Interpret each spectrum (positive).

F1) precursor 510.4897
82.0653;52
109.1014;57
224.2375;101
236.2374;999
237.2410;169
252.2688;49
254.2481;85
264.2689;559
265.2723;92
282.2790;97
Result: Fragments: 282.2790 C18H36NO+, 264.2689 C18H34N+, 236.2374 C16H30N+, 224.2375 C15H30N+. Level 3: Cer 32:1;O2 | C32H63NO3 | [M+H]+. Retention 431 s.

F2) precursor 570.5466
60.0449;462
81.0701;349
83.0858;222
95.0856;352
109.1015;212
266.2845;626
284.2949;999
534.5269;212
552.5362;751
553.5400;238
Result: Ion C35H72NO4+, likely [M+H]+ of C35H71NO4; structure open. Class: Sphingolipids. Estimated probability 0.98. Retention 471 s.

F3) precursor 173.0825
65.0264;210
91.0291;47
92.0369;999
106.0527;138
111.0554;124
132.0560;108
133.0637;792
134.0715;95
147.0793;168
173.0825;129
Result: The ion is C9H9N4+. Possibly formed in the source. Estimated probability 0.92. Retention 461 s.

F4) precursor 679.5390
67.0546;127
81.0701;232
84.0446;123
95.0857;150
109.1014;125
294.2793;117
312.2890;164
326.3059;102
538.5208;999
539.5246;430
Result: Assigned ions: 538.5208 C34H68NO3+, 95.0857 C7H11+, 81.0701 C6H9+, 67.0546 C5H7+. Lipid PE-Cer 34:0;O3 (C36H75N2O7P, [M+H]+); chains and positions are not fixed. Estimated probability 0.91. Retention 385 s.

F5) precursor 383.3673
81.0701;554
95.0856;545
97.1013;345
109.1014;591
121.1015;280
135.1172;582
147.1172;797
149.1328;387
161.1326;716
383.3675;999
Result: The ion is C28H47+. Estimated probability 1.00. Retention 481 s.
Chance of each structure: 26% Campesterol, CC(C)C(C)CCC(C)C1CCC2C3CC=C4CC(O)CCC4(C)C3CCC12C as [M+H-H2O]+; 4% 6alpha-hydroxycampestanol, CC(C)C(C)CCC(C)C1CCC2C3CC(O)C4CC(O)CCC4(C)C3CCC12C as [M+H-2H2O]+; 70% none of these

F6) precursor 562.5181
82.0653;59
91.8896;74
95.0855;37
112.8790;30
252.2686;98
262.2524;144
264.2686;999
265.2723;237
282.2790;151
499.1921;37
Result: Peaks explained: 282.2790 C18H36NO+, 264.2686 C18H34N+. Fragments are those of a ceramide. Mass fits Cer 18:1;O2/18:2, C36H67NO3, as [M+H]+. Double-bond positions are not determined. Retention 460 s.

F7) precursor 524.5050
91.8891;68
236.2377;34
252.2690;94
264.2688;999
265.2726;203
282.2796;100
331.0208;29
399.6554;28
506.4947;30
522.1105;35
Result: [M+H]+ of Cer 18:1;O2/15:0, C33H65NO3 (rule-based lipid annotation). Double-bond positions are not determined. Retention 459 s.

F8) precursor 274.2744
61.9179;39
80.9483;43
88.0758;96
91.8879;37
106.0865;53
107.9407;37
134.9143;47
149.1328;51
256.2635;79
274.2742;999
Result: Fragments: 256.2635 C16H34NO+, 149.1328 C11H17+, 106.0865 C4H12NO2+, 88.0758 C4H10NO+. The ion is C16H36NO2+. Estimated probability 1.00. Retention 423 s.
Chance of each structure: 30% Palmitic acid, CCCCCCCCCCCCCCCC(=O)O as [M+NH4]+; 14% Lauryldiethanolamine, CCCCCCCCCCCCN(CCO)CCO as [M+H]+; 56% none of these

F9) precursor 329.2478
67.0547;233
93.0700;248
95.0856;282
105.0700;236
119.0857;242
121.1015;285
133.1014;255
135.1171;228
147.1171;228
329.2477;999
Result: The ion is C22H33O2+. Estimated probability 1.00. Retention 390 s.

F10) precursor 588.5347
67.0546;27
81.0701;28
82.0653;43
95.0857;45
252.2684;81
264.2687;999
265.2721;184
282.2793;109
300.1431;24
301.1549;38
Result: Ion C38H70NO3+, likely [M+H]+ of C38H69NO3; structure open. Estimated probability 0.98. Retention 462 s.

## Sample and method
Organism or sample type: Homo sapiens
MS platform: Q Exactive
Preparation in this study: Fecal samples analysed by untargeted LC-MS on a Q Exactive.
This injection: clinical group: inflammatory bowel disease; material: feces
Title: IBD Stool Samples Metabolomics
Tags: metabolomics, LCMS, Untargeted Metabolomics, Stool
